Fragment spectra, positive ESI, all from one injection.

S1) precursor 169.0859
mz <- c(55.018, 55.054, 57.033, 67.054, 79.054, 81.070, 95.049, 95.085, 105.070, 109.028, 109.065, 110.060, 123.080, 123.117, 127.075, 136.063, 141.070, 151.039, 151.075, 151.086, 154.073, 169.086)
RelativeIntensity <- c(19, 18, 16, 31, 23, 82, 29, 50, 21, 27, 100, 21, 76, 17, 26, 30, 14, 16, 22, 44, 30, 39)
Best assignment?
Likely formula C9H12O3 ([M+H]+, ion C9H13O3+). RT 16.3 min.
Structure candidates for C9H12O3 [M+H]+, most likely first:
8-oxaspiro[4.5]decane-7,9-dione, O=C1CC2(CCCC2)CC(=O)O1 0.07
Epoxyoxophorone, CC1(C)CC(=O)C2OC2(C)C1=O 0.05
other 0.88
Annotated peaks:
55.018 C3H3O+ loss of C6H10O2
55.054 C4H7+ loss of C5H6O3
57.033 C3H5O+ loss of C6H8O2
67.054 C5H7+ loss of C4H6O3
79.054 C6H7+ loss of C3H6O3
81.070 C6H9+ loss of C3H4O3
95.049 C6H7O+ loss of C3H6O2
95.085 C7H11+ loss of C2H2O3
105.070 C8H9+ loss of CH2O2 + H2O
109.028 C6H5O2+ loss of C3H8O
109.065 C7H9O+ loss of C2H4O2
123.080 C8H11O+ loss of CH2O2
127.075 C7H11O2+ loss of C2H2O
151.075 C9H11O2+ loss of H2O
169.086 C9H13O3+ precursor

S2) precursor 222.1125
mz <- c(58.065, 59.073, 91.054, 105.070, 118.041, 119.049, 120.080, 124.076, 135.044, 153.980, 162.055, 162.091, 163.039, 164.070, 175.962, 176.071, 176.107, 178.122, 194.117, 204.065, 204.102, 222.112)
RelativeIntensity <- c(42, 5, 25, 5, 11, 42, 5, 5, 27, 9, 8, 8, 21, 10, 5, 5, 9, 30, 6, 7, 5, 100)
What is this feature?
Composition C12H16NO3+; not identified further. RT 16.3 min.
Annotated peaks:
58.065 C3H8N+ loss of C9H8O3
91.054 C7H7+ loss of C5H9NO3
105.070 C8H9+ loss of C4H7NO3
118.041 C8H6O+•
119.049 C8H7O+ loss of C4H9NO2
120.080 C8H10N+ loss of C4H6O3
124.076 C7H10NO+ loss of C5H6O2
135.044 C8H7O2+ loss of C4H9NO
162.055 C9H8NO2+ loss of C3H8O
162.091 C10H12NO+ loss of C2H4O2
163.039 C9H7O3+ loss of C3H9N
164.070 C9H10NO2+ loss of C3H6O
176.071 C10H10NO2+ loss of C2H6O
176.107 C11H14NO+ loss of CH2O2
178.122 C11H16NO+ loss of CO2
194.117 C11H16NO2+ loss of CO
204.102 C12H14NO2+ loss of H2O
222.112 C12H16NO3+ precursor

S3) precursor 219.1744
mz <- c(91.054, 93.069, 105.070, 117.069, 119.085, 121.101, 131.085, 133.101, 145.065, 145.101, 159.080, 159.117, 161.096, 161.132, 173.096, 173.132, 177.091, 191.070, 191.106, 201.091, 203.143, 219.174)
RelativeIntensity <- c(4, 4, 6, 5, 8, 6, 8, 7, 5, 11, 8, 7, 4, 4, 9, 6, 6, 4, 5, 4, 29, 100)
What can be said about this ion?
Composition C15H23O+; not identified further. RT 16.3 min.
Annotated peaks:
91.054 C7H7+ loss of C8H16O
93.069 C7H9+ loss of C8H14O
105.070 C8H9+ loss of C7H14O
117.069 C9H9+ loss of C6H14O
119.085 C9H11+ loss of C6H12O
121.101 C9H13+ loss of C6H10O
131.085 C10H11+ loss of C5H12O
133.101 C10H13+ loss of C5H10O
145.101 C11H13+ loss of C4H10O
159.117 C12H15+ loss of C3H8O
161.096 C11H13O+ loss of C4H10
161.132 C12H17+ loss of C3H6O
173.132 C13H17+ loss of C2H6O
203.143 C14H19O+ loss of CH4
219.174 C15H23O+ precursor

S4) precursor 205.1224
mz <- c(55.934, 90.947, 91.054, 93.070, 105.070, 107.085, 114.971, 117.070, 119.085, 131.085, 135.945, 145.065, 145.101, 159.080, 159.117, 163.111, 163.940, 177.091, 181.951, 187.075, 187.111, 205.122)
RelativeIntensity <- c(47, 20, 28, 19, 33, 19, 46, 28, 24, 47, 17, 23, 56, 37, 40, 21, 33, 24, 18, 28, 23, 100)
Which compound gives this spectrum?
Composition C13H17O2+; not identified further. RT 16.3 min.
Annotated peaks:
91.054 C7H7+ loss of C6H10O2
93.070 C7H9+ loss of C6H8O2
105.070 C8H9+ loss of C5H8O2
107.085 C8H11+ loss of C5H6O2
117.070 C9H9+ loss of C4H8O2
119.085 C9H11+ loss of C4H6O2
131.085 C10H11+ loss of C3H6O2
145.065 C10H9O+ loss of C3H8O
145.101 C11H13+ loss of C2H4O2
159.080 C11H11O+ loss of C2H6O
159.117 C12H15+ loss of CH2O2
163.111 C11H15O+ loss of C2H2O
177.091 C11H13O2+ loss of C2H4
187.111 C13H15O+ loss of H2O
205.122 C13H17O2+ precursor

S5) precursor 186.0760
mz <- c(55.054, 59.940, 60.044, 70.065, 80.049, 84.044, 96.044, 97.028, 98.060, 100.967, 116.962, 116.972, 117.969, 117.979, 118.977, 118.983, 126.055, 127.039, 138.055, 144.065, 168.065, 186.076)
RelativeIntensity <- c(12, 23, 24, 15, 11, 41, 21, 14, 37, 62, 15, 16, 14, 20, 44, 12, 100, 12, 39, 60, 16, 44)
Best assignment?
Composition C8H12NO4+; not identified further. RT 16.3 min.
Structure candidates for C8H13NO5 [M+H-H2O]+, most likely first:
CC(=O)NC1C2OCC(O2)C(O)C1O 0.12
other 0.88
Annotated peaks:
55.054 C4H7+ loss of C4H5NO4
60.044 C2H6NO+ loss of C6H6O3
70.065 C4H8N+ loss of C4H4O4
80.049 C5H6N+ loss of C3H6O4
84.044 C4H6NO+ loss of C4H6O3
96.044 C5H6NO+ loss of C3H6O3
97.028 C5H5O2+ loss of C3H7NO2
98.060 C5H8NO+ loss of C3H4O3
126.055 C6H8NO2+ loss of C2H4O2
127.039 C6H7O3+ loss of C2H5NO
138.055 C7H8NO2+ loss of CH4O2
144.065 C6H10NO3+ loss of C2H2O
168.065 C8H10NO3+ loss of H2O
186.076 C8H12NO4+ precursor

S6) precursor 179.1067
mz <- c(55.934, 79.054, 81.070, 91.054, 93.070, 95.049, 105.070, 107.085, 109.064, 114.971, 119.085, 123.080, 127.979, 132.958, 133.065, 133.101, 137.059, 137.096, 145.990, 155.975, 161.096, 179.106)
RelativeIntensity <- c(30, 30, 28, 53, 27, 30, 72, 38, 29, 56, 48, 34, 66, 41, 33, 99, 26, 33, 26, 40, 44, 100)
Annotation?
Composition C11H15O2+; not identified further. RT 16.3 min.
Annotated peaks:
79.054 C6H7+ loss of C5H8O2
81.070 C6H9+ loss of C5H6O2
91.054 C7H7+ loss of C4H8O2
93.070 C7H9+ loss of C4H6O2
95.049 C6H7O+ loss of C5H8O
105.070 C8H9+ loss of C3H6O2
107.085 C8H11+ loss of C3H4O2
109.064 C7H9O+ loss of C4H6O
119.085 C9H11+ loss of C2H4O2
123.080 C8H11O+ loss of C3H4O
133.065 C9H9O+ loss of C2H6O
133.101 C10H13+ loss of CH2O2
137.059 C8H9O2+ loss of C3H6
137.096 C9H13O+ loss of C2H2O
161.096 C11H13O+ loss of H2O
179.106 C11H15O2+ precursor

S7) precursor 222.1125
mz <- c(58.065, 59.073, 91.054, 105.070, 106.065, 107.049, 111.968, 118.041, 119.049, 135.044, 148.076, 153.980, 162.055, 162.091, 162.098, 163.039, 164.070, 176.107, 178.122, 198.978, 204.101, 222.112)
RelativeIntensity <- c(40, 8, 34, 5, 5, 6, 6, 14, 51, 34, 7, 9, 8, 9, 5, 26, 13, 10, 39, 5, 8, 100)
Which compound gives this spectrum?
Composition C12H16NO3+; not identified further. RT 16.4 min.
Annotated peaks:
58.065 C3H8N+ loss of C9H8O3
91.054 C7H7+ loss of C5H9NO3
105.070 C8H9+ loss of C4H7NO3
106.065 C7H8N+ loss of C5H8O3
107.049 C7H7O+ loss of C5H9NO2
118.041 C8H6O+•
119.049 C8H7O+ loss of C4H9NO2
135.044 C8H7O2+ loss of C4H9NO
148.076 C9H10NO+ loss of C3H6O2
162.055 C9H8NO2+ loss of C3H8O
162.091 C10H12NO+ loss of C2H4O2
163.039 C9H7O3+ loss of C3H9N
164.070 C9H10NO2+ loss of C3H6O
176.107 C11H14NO+ loss of CH2O2
178.122 C11H16NO+ loss of CO2
204.101 C12H14NO2+ loss of H2O
222.112 C12H16NO3+ precursor

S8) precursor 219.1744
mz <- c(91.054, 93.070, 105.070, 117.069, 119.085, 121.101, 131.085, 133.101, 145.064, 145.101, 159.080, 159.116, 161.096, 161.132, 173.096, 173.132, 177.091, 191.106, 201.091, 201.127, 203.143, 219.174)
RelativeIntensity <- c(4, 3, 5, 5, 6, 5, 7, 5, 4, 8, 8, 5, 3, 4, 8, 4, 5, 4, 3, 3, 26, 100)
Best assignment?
Composition C15H23O+; not identified further. RT 16.4 min.
Annotated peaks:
91.054 C7H7+ loss of C8H16O
93.070 C7H9+ loss of C8H14O
105.070 C8H9+ loss of C7H14O
117.069 C9H9+ loss of C6H14O
119.085 C9H11+ loss of C6H12O
121.101 C9H13+ loss of C6H10O
131.085 C10H11+ loss of C5H12O
133.101 C10H13+ loss of C5H10O
145.101 C11H13+ loss of C4H10O
159.116 C12H15+ loss of C3H8O
161.096 C11H13O+ loss of C4H10
161.132 C12H17+ loss of C3H6O
173.132 C13H17+ loss of C2H6O
203.143 C14H19O+ loss of CH4
219.174 C15H23O+ precursor

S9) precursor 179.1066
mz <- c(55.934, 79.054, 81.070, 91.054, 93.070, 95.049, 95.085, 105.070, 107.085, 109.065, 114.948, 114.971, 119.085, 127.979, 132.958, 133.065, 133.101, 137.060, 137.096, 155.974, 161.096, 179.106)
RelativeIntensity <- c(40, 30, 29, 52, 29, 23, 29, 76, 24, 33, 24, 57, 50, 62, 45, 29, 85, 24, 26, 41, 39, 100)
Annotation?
Composition C11H15O2+; not identified further. RT 16.5 min.
Annotated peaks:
79.054 C6H7+ loss of C5H8O2
81.070 C6H9+ loss of C5H6O2
91.054 C7H7+ loss of C4H8O2
93.070 C7H9+ loss of C4H6O2
95.049 C6H7O+ loss of C5H8O
95.085 C7H11+ loss of C4H4O2
105.070 C8H9+ loss of C3H6O2
107.085 C8H11+ loss of C3H4O2
109.065 C7H9O+ loss of C4H6O
119.085 C9H11+ loss of C2H4O2
133.065 C9H9O+ loss of C2H6O
133.101 C10H13+ loss of CH2O2
137.060 C8H9O2+ loss of C3H6
137.096 C9H13O+ loss of C2H2O
161.096 C11H13O+ loss of H2O
179.106 C11H15O2+ precursor

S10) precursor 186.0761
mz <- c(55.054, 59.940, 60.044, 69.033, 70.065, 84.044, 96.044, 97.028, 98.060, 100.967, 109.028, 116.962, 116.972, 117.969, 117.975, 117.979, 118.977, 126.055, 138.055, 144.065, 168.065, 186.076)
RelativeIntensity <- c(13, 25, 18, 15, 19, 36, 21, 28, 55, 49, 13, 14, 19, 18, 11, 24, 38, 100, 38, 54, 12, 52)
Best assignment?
Composition C8H12NO4+; not identified further. RT 16.5 min.
Structure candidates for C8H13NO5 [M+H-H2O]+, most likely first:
CC(=O)NC1C2OCC(O2)C(O)C1O 0.12
other 0.88
Annotated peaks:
55.054 C4H7+ loss of C4H5NO4
60.044 C2H6NO+ loss of C6H6O3
69.033 C4H5O+ loss of C4H7NO3
70.065 C4H8N+ loss of C4H4O4
84.044 C4H6NO+ loss of C4H6O3
96.044 C5H6NO+ loss of C3H6O3
97.028 C5H5O2+ loss of C3H7NO2
98.060 C5H8NO+ loss of C3H4O3
109.028 C6H5O2+ loss of C2H7NO2
126.055 C6H8NO2+ loss of C2H4O2
138.055 C7H8NO2+ loss of CH4O2
144.065 C6H10NO3+ loss of C2H2O
168.065 C8H10NO3+ loss of H2O
186.076 C8H12NO4+ precursor

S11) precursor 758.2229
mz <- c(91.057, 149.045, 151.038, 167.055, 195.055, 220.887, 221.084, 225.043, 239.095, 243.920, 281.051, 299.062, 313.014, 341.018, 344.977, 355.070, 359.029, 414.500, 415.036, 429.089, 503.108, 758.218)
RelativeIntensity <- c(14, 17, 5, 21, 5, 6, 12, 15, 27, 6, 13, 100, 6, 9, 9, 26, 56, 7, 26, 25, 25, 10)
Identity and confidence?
Unknown. RT 16.5 min.

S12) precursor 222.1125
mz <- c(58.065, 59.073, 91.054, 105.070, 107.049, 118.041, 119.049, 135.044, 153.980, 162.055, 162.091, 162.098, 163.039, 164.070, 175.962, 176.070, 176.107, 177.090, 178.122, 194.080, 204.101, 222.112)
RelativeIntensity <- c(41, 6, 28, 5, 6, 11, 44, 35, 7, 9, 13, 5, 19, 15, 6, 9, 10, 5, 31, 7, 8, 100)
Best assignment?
Composition C12H16NO3+; not identified further. RT 16.5 min.
Annotated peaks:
58.065 C3H8N+ loss of C9H8O3
91.054 C7H7+ loss of C5H9NO3
105.070 C8H9+ loss of C4H7NO3
107.049 C7H7O+ loss of C5H9NO2
118.041 C8H6O+•
119.049 C8H7O+ loss of C4H9NO2
135.044 C8H7O2+ loss of C4H9NO
162.055 C9H8NO2+ loss of C3H8O
162.091 C10H12NO+ loss of C2H4O2
163.039 C9H7O3+ loss of C3H9N
164.070 C9H10NO2+ loss of C3H6O
176.070 C10H10NO2+ loss of C2H6O
176.107 C11H14NO+ loss of CH2O2
177.090 C11H13O2+ loss of CH3NO
178.122 C11H16NO+ loss of CO2
194.080 C10H12NO3+ loss of C2H4
204.101 C12H14NO2+ loss of H2O
222.112 C12H16NO3+ precursor

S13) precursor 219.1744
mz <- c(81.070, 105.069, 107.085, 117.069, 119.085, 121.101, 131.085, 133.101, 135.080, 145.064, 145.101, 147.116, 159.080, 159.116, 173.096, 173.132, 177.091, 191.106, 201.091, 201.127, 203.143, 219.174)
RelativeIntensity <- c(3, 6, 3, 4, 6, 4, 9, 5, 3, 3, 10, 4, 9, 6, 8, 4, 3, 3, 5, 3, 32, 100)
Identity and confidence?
Composition C15H23O+; not identified further. RT 16.5 min.
Annotated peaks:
81.070 C6H9+ loss of C9H14O
105.069 C8H9+ loss of C7H14O
107.085 C8H11+ loss of C7H12O
117.069 C9H9+ loss of C6H14O
119.085 C9H11+ loss of C6H12O
121.101 C9H13+ loss of C6H10O
131.085 C10H11+ loss of C5H12O
133.101 C10H13+ loss of C5H10O
135.080 C9H11O+ loss of C6H12
145.101 C11H13+ loss of C4H10O
147.116 C11H15+ loss of C4H8O
159.116 C12H15+ loss of C3H8O
173.132 C13H17+ loss of C2H6O
203.143 C14H19O+ loss of CH4
219.174 C15H23O+ precursor

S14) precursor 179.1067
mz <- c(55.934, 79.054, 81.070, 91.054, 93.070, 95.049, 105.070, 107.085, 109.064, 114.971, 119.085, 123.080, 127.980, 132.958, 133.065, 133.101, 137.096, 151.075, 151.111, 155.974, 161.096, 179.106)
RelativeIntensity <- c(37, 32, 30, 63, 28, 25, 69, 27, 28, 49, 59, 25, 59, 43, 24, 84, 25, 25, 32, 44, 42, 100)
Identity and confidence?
Composition C11H15O2+; not identified further. RT 16.6 min.
Annotated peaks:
79.054 C6H7+ loss of C5H8O2
81.070 C6H9+ loss of C5H6O2
91.054 C7H7+ loss of C4H8O2
93.070 C7H9+ loss of C4H6O2
95.049 C6H7O+ loss of C5H8O
105.070 C8H9+ loss of C3H6O2
107.085 C8H11+ loss of C3H4O2
109.064 C7H9O+ loss of C4H6O
119.085 C9H11+ loss of C2H4O2
123.080 C8H11O+ loss of C3H4O
133.065 C9H9O+ loss of C2H6O
133.101 C10H13+ loss of CH2O2
137.096 C9H13O+ loss of C2H2O
151.075 C9H11O2+ loss of C2H4
151.111 C10H15O+ loss of CO
161.096 C11H13O+ loss of H2O
179.106 C11H15O2+ precursor

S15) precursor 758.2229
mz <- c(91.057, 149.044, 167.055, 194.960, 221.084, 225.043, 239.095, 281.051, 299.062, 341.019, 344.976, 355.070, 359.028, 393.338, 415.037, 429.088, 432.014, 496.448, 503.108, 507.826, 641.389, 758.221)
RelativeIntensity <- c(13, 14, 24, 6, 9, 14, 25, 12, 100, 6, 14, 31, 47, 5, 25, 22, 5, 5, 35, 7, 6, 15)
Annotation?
Not annotated. RT 16.6 min.

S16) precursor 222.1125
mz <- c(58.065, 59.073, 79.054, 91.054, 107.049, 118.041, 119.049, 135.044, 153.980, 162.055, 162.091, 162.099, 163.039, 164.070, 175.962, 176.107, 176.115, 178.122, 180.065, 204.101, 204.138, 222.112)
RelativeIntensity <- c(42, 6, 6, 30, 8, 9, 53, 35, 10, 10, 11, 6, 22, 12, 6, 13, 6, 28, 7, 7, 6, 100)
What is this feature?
Composition C12H16NO3+; not identified further. RT 16.6 min.
Annotated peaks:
58.065 C3H8N+ loss of C9H8O3
79.054 C6H7+ loss of C6H9NO3
91.054 C7H7+ loss of C5H9NO3
107.049 C7H7O+ loss of C5H9NO2
118.041 C8H6O+•
119.049 C8H7O+ loss of C4H9NO2
135.044 C8H7O2+ loss of C4H9NO
162.055 C9H8NO2+ loss of C3H8O
162.091 C10H12NO+ loss of C2H4O2
163.039 C9H7O3+ loss of C3H9N
164.070 C9H10NO2+ loss of C3H6O
176.107 C11H14NO+ loss of CH2O2
178.122 C11H16NO+ loss of CO2
180.065 C9H10NO3+ loss of C3H6
204.101 C12H14NO2+ loss of H2O
222.112 C12H16NO3+ precursor

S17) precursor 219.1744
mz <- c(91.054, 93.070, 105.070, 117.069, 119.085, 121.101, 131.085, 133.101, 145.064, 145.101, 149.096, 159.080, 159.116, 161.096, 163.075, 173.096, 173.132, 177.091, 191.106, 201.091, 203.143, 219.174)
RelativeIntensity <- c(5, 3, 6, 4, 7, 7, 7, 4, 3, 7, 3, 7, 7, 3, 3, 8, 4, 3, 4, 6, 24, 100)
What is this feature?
Composition C15H23O+; not identified further. RT 16.7 min.
Annotated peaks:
91.054 C7H7+ loss of C8H16O
93.070 C7H9+ loss of C8H14O
105.070 C8H9+ loss of C7H14O
117.069 C9H9+ loss of C6H14O
119.085 C9H11+ loss of C6H12O
121.101 C9H13+ loss of C6H10O
131.085 C10H11+ loss of C5H12O
133.101 C10H13+ loss of C5H10O
145.101 C11H13+ loss of C4H10O
149.096 C10H13O+ loss of C5H10
159.116 C12H15+ loss of C3H8O
161.096 C11H13O+ loss of C4H10
173.132 C13H17+ loss of C2H6O
203.143 C14H19O+ loss of CH4
219.174 C15H23O+ precursor

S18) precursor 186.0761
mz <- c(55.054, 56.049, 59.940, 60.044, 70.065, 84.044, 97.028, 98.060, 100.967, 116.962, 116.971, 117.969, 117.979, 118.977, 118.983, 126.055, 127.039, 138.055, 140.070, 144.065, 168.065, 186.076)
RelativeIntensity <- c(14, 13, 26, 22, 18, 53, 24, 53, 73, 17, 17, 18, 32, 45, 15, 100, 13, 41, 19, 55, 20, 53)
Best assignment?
Composition C8H12NO4+; not identified further. RT 16.7 min.
Structure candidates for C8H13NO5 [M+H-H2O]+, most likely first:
CC(=O)NC1C2OCC(O2)C(O)C1O 0.12
other 0.88
Annotated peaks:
55.054 C4H7+ loss of C4H5NO4
56.049 C3H6N+ loss of C5H6O4
60.044 C2H6NO+ loss of C6H6O3
70.065 C4H8N+ loss of C4H4O4
84.044 C4H6NO+ loss of C4H6O3
97.028 C5H5O2+ loss of C3H7NO2
98.060 C5H8NO+ loss of C3H4O3
126.055 C6H8NO2+ loss of C2H4O2
127.039 C6H7O3+ loss of C2H5NO
138.055 C7H8NO2+ loss of CH4O2
140.070 C7H10NO2+ loss of CH2O2
144.065 C6H10NO3+ loss of C2H2O
168.065 C8H10NO3+ loss of H2O
186.076 C8H12NO4+ precursor

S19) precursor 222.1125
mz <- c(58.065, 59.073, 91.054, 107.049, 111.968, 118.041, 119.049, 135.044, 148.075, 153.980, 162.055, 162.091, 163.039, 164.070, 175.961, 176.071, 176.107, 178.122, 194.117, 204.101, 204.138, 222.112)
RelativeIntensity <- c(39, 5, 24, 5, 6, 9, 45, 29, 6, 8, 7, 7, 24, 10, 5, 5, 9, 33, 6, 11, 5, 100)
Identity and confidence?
Composition C12H16NO3+; not identified further. RT 16.8 min.
Annotated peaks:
58.065 C3H8N+ loss of C9H8O3
91.054 C7H7+ loss of C5H9NO3
107.049 C7H7O+ loss of C5H9NO2
118.041 C8H6O+•
119.049 C8H7O+ loss of C4H9NO2
135.044 C8H7O2+ loss of C4H9NO
148.075 C9H10NO+ loss of C3H6O2
162.055 C9H8NO2+ loss of C3H8O
162.091 C10H12NO+ loss of C2H4O2
163.039 C9H7O3+ loss of C3H9N
164.070 C9H10NO2+ loss of C3H6O
176.071 C10H10NO2+ loss of C2H6O
176.107 C11H14NO+ loss of CH2O2
178.122 C11H16NO+ loss of CO2
194.117 C11H16NO2+ loss of CO
204.101 C12H14NO2+ loss of H2O
222.112 C12H16NO3+ precursor

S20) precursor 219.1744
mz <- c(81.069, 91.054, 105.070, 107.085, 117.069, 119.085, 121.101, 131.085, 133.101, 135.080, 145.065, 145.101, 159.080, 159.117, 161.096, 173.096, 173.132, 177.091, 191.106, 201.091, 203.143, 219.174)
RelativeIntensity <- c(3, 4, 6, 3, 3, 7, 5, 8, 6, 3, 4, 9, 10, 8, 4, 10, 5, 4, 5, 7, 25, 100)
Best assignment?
Composition C15H23O+; not identified further. RT 16.8 min.
Annotated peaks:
81.069 C6H9+ loss of C9H14O
91.054 C7H7+ loss of C8H16O
105.070 C8H9+ loss of C7H14O
107.085 C8H11+ loss of C7H12O
117.069 C9H9+ loss of C6H14O
119.085 C9H11+ loss of C6H12O
121.101 C9H13+ loss of C6H10O
131.085 C10H11+ loss of C5H12O
133.101 C10H13+ loss of C5H10O
135.080 C9H11O+ loss of C6H12
145.101 C11H13+ loss of C4H10O
159.117 C12H15+ loss of C3H8O
161.096 C11H13O+ loss of C4H10
173.132 C13H17+ loss of C2H6O
203.143 C14H19O+ loss of CH4
219.174 C15H23O+ precursor

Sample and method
Instrument: Orbitrap Fusion Lumos
Study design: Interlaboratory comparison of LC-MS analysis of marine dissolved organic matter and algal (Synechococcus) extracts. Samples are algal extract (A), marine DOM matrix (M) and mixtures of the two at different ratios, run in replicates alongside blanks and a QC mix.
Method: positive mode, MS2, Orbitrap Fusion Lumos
Material: marine dissolved organic matter
Title: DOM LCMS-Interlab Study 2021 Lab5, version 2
